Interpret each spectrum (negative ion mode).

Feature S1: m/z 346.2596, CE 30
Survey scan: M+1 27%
59.014  100 <C2H3O2-> / 83.970  8 / 87.008  11 <C3H3O3-> / 132.974  9
Call: Ion formula C18H36NO5-; adduct and structure open. (p = 0.97). RT 20.4 min.

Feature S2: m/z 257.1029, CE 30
59.014  53 <C2H3O2-> / 83.050  49 <C5H7O-> / 153.093  70 <C9H13O2-> / 173.046  56 <C7H9O5- loss of C5H8O> / 257.105  100 <precursor>
Call: Ion formula C12H17O6-; adduct and structure open. (p = 0.99). RT 20.4 min.

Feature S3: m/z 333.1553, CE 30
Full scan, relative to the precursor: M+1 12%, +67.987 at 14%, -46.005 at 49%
59.002  39 / 59.014  100 <C2H3O2-> / 87.009  69 <C3H3O3-> / 285.122  43
Call: Ion formula C15H25O8-; adduct and structure open. (p = 0.92). RT 20.4 min.

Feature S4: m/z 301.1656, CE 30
59.014  43 <C2H3O2-> / 72.993  18 <C2HO3-> / 121.029  100 <C7H5O2-> / 133.951  10 / 136.971  11 / 301.167  20 <precursor>
Call: Ion formula C15H25O6-; adduct and structure open. (p = 0.96). RT 20.4 min.

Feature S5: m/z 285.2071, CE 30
57.990  20 / 59.014  100 <C2H3O2-> / 60.977  15 / 87.009  19 <C3H3O3-> / 103.862  18 / 121.030  50 <C7H5O2-> / 267.194  22 / 285.208  71 <precursor>
Call: Ion formula C16H29O4-; adduct and structure open. (p = 1.00). RT 20.5 min.

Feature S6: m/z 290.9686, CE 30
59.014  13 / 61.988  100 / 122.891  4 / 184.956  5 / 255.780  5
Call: No annotation. RT 20.4 min.

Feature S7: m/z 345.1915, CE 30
59.014  100 <C2H3O2-> / 87.009  24 <C3H3O3-> / 284.108  26 / 299.732  23
Call: Ion formula C17H29O7-; adduct and structure open. (p = 0.94). RT 20.5 min.

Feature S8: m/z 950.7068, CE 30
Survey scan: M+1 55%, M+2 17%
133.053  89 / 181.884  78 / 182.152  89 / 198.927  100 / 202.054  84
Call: Unknown. RT 20.4 min.

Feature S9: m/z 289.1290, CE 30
59.014  100 <C2H3O2-> / 60.017  7 / 61.988  3 / 87.009  4 / 204.974  5 / 228.975  9 / 289.129  5 <precursor>
Call: Ion formula C13H21O7-; adduct and structure open. This ion alone may not settle the call. (p = 0.96). RT 20.4 min.

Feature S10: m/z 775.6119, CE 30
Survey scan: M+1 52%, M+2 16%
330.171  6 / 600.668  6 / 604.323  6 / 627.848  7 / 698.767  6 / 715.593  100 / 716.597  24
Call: Not annotated. RT 20.5 min.

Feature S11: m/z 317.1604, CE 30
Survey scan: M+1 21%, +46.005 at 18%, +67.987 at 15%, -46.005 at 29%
59.014  100 <C2H3O2-> / 87.009  21 <C3H3O3-> / 99.045  33 <C5H7O2-> / 155.070  16 / 225.993  17 / 253.162  17
Call: Ion formula C15H25O7-; adduct and structure open. (p = 0.95). RT 20.4 min.

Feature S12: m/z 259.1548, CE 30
57.035  22 <C3H5O-> / 59.014  52 <C2H3O2-> / 87.009  100 <C3H3O3-> / 99.045  27 <C5H7O2-> / 121.030  80 <C7H5O2-> / 154.920  18 / 259.156  64 <precursor>
Call: Ion formula C13H23O5-; adduct and structure open. (p = 1.00). RT 20.4 min.

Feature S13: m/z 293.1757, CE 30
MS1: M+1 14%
61.988  19 / 193.160  100 <C13H21O-> / 249.185  53 / 293.177  47 <precursor>
Call: Ion formula C17H25O4-; adduct and structure open. (p = 0.99). RT 20.5 min.

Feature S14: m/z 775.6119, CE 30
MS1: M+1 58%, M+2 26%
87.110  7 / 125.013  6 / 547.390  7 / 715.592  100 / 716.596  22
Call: Unknown. RT 20.4 min.

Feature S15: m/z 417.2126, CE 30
59.014  100 <C2H3O2-> / 87.009  13 <C3H3O3-> / 132.827  8 / 143.072  9 <C7H11O3->
Call: Ion formula C20H33O9-; adduct and structure open. (p = 0.97). RT 20.4 min.

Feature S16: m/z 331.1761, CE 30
59.014  100 <C2H3O2-> / 87.008  16 <C3H3O3-> / 213.149  11 / 271.122  16 / 331.177  22 <precursor>
Call: Ion formula C16H27O7-; adduct and structure open. (p = 0.98). RT 20.4 min.

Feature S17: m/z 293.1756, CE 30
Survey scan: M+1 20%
61.988  19 / 81.884  12 / 192.116  11 <C12H16O2-•> / 193.160  100 <C13H21O-> / 249.185  58 <C16H25O2- loss of CO2> / 293.175  58 <precursor>
Call: Ion formula C17H25O4-; adduct and structure open. (p = 0.99). RT 20.4 min.

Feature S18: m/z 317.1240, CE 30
57.034  24 <C3H5O-> / 59.014  100 <C2H3O2-> / 87.009  43 <C3H3O3-> / 99.045  54 <C5H7O2-> / 171.068  19 / 190.090  18
Call: Ion formula C14H21O8-; adduct and structure open. (p = 0.95). RT 20.4 min.

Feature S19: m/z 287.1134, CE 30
59.014  100 <C2H3O2-> / 185.963  5 / 203.973  14 / 227.974  18 / 228.982  3
Call: Ion formula C13H19O7-; adduct and structure open. May be an in-source fragment. (p = 0.93). RT 20.4 min.

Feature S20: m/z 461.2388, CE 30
59.014  100 <C2H3O2-> / 97.066  45 <C6H9O-> / 294.324  34 / 422.803  37
Call: Ion formula C22H37O10-; adduct and structure open. (p = 1.00). RT 20.4 min.

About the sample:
Species: Caenorhabditis elegans
Mass spectrometer: Thermo Orbitrap ID-X Tribrid
Study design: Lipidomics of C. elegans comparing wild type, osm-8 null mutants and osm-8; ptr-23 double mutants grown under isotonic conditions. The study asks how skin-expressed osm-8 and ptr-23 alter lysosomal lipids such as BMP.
This injection: method: negative mode lipidomics, C18; time: day 1 adult; genotype: osm-8(dr170) ptr-23(dr180) double mutant; medium: NGM plates with OP50, 51 mM NaCl; material: whole worms (day 1 adults)
Dataset: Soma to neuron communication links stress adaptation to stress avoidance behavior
